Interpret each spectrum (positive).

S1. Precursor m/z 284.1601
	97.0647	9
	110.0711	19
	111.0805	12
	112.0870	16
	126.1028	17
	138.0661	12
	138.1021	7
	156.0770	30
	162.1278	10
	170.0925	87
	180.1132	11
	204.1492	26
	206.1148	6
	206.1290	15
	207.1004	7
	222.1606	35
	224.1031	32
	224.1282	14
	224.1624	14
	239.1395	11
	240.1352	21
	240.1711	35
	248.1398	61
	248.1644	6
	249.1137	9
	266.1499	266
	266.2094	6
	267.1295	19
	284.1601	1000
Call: Best ion formula, uncertain: C13H22N3O4+. Elutes at 212 s.
Annotated peaks: 110.0711 = C5H8N3+ | 111.0805 = C7H11O+ | 112.0870 = C5H10N3+ | 126.1028 = C6H12N3+ | 138.0661 = C6H8N3O+ | 156.0770 = C6H10N3O2+ | 170.0925 = C7H12N3O2+ | 180.1132 = C9H14N3O+ | 204.1492 = C12H18N3+ | 206.1290 = C11H16N3O+ | 222.1606 = C12H20N3O+ | 224.1031 = C10H14N3O3+ | 224.1282 = C12H18NO3+ | 240.1711 = C12H22N3O2+ | 248.1398 = C13H18N3O2+ | 266.1499 = C13H20N3O3+ | 284.1601 = C13H22N3O4+ (precursor)

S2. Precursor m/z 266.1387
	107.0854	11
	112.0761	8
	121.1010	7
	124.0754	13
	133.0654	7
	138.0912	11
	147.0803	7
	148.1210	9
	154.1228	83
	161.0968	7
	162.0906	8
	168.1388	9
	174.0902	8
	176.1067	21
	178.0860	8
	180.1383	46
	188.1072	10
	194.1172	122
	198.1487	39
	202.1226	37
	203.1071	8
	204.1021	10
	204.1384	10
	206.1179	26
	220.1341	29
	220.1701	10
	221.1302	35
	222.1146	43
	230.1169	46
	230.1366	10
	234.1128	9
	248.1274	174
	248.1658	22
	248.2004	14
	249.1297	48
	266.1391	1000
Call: The ion is C14H20NO4+. Elutes at 212 s.
Annotated peaks: 107.0854 = C8H11+ | 112.0761 = C6H10NO+ | 121.1010 = C9H13+ | 124.0754 = C7H10NO+ | 133.0654 = C9H9O+ | 138.0912 = C8H12NO+ | 147.0803 = C10H11O+ | 154.1228 = C9H16NO+ | 161.0968 = C11H13O+ | 162.0906 = C10H12NO+ | 168.1388 = C10H18NO+ | 176.1067 = C11H14NO+ | 178.0860 = C10H12NO2+ | 180.1383 = C11H18NO+ | 188.1072 = C12H14NO+ | 194.1172 = C11H16NO2+ | 202.1226 = C13H16NO+ | 203.1071 = C13H15O2+ | 204.1021 = C12H14NO2+ | 204.1384 = C13H18NO+ | 206.1179 = C12H16NO2+ | 220.1341 = C13H18NO2+ | 230.1169 = C14H16NO2+ | 234.1128 = C13H16NO3+ | 248.1274 = C14H18NO3+ | 266.1391 = C14H20NO4+ (precursor)

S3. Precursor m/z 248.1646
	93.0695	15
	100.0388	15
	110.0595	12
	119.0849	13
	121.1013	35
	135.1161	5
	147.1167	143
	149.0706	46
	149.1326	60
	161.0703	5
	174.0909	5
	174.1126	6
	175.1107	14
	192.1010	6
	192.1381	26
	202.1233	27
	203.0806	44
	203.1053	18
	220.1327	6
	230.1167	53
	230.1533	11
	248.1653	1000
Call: The ion is C15H22NO2+. Elutes at 214 s.
Annotated peaks: 93.0695 = C7H9+ | 100.0388 = C4H6NO2+ | 110.0595 = C6H8NO+ | 119.0849 = C9H11+ | 121.1013 = C9H13+ | 147.1167 = C11H15+ | 149.1326 = C11H17+ | 192.1381 = C12H18NO+ | 202.1233 = C13H16NO+ | 220.1327 = C13H18NO2+ | 230.1533 = C15H20NO+ | 248.1653 = C15H22NO2+ (precursor)

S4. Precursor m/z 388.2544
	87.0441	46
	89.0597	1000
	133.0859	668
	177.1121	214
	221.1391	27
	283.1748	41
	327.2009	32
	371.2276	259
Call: Best structure, with high confidence: Octaethylene glycol, OCCOCCOCCOCCOCCOCCOCCOCCO (C16H34O9, [M+NH4]+). Class: Organooxygen compounds. Elutes at 215 s.
Structure candidates for C16H34O9 [M+NH4]+, most likely first: 91% Octaethylene glycol, OCCOCCOCCOCCOCCOCCOCCOCCO | 9% something else
Annotated peaks: 87.0441 = C4H7O2+ | 89.0597 = C4H9O2+ | 133.0859 = C6H13O3+ | 177.1121 = C8H17O4+ | 283.1748 = C12H27O7+ | 371.2276 = C16H35O9+

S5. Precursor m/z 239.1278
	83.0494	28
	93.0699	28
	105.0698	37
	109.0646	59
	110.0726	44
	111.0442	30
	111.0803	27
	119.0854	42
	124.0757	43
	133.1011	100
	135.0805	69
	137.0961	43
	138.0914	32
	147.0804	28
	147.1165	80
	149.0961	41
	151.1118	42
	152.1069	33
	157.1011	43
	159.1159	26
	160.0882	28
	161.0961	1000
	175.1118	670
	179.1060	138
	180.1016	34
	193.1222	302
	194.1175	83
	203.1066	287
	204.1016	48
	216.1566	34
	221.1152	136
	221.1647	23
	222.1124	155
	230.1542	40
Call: The ion is C13H19O4+. Elutes at 219 s.
Annotated peaks: 109.0646 = C7H9O+ | 119.0854 = C9H11+ | 133.1011 = C10H13+ | 135.0805 = C9H11O+ | 137.0961 = C9H13O+ | 147.1165 = C11H15+ | 149.0961 = C10H13O+ | 151.1118 = C10H15O+ | 157.1011 = C12H13+ | 161.0961 = C11H13O+ | 175.1118 = C12H15O+ | 179.1060 = C11H15O2+ | 193.1222 = C12H17O2+ | 203.1066 = C13H15O2+

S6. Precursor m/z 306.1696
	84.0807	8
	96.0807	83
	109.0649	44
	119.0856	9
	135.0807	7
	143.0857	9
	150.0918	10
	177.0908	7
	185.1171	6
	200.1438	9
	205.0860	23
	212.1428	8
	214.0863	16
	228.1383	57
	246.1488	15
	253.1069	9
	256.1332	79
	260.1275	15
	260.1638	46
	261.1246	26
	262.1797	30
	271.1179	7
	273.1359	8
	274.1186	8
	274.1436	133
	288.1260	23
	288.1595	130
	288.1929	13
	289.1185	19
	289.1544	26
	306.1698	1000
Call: Likely formula C17H23NO4 ([M+H]+, ion C17H24NO4+). Elutes at 221 s.
Annotated peaks: 84.0807 = C5H10N+ | 96.0807 = C6H10N+ | 109.0649 = C7H9O+ | 119.0856 = C9H11+ | 135.0807 = C9H11O+ | 143.0857 = C11H11+ | 150.0918 = C9H12NO+ | 177.0908 = C11H13O2+ | 185.1171 = C10H17O3+ | 200.1438 = C14H18N+ | 205.0860 = C12H13O3+ | 212.1428 = C15H18N+ | 228.1383 = C15H18NO+ | 246.1488 = C15H20NO2+ | 256.1332 = C16H18NO2+ | 260.1275 = C15H18NO3+ | 260.1638 = C16H22NO2+ | 262.1797 = C16H24NO2+ | 274.1436 = C16H20NO3+ | 288.1595 = C17H22NO3+ | 306.1698 = C17H24NO4+ (precursor)

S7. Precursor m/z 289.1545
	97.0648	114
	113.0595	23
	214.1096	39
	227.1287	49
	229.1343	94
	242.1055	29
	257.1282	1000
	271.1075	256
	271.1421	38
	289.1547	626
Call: The ion is C16H21N2O3+. Elutes at 222 s.
Annotated peaks: 97.0648 = C6H9O+ | 229.1343 = C14H17N2O+ | 257.1282 = C15H17N2O2+ | 289.1547 = C16H21N2O3+ (precursor)

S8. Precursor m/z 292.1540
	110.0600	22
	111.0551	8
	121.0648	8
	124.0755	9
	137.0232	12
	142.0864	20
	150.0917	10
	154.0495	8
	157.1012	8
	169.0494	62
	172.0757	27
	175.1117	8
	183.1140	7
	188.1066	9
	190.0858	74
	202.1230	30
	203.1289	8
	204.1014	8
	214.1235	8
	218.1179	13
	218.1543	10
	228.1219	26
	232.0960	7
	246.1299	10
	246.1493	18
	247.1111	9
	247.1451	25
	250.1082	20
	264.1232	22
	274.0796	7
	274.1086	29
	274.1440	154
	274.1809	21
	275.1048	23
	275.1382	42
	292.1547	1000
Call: The ion is C16H22NO4+. Elutes at 225 s.
Annotated peaks: 110.0600 = C6H8NO+ | 121.0648 = C8H9O+ | 124.0755 = C7H10NO+ | 137.0232 = C7H5O3+ | 142.0864 = C7H12NO2+ | 150.0917 = C9H12NO+ | 154.0495 = C7H8NO3+ | 157.1012 = C12H13+ | 169.0494 = C8H9O4+ | 172.0757 = C11H10NO+ | 175.1117 = C12H15O+ | 188.1066 = C12H14NO+ | 190.0858 = C11H12NO2+ | 202.1230 = C13H16NO+ | 204.1014 = C12H14NO2+ | 214.1235 = C14H16NO+ | 218.1179 = C13H16NO2+ | 218.1543 = C14H20NO+ | 232.0960 = C13H14NO3+ | 246.1493 = C15H20NO2+ | 250.1082 = C13H16NO4+ | 264.1232 = C14H18NO4+ | 274.1440 = C16H20NO3+ | 292.1547 = C16H22NO4+ (precursor)

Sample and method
Source given for the study: environmental samples
Acquired on: Q Exactive
Method: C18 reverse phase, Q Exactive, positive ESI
Extract: solid phase extraction (PPL), methanol
Material: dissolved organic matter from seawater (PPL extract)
Project: Lab ETNP 2017 and 2018
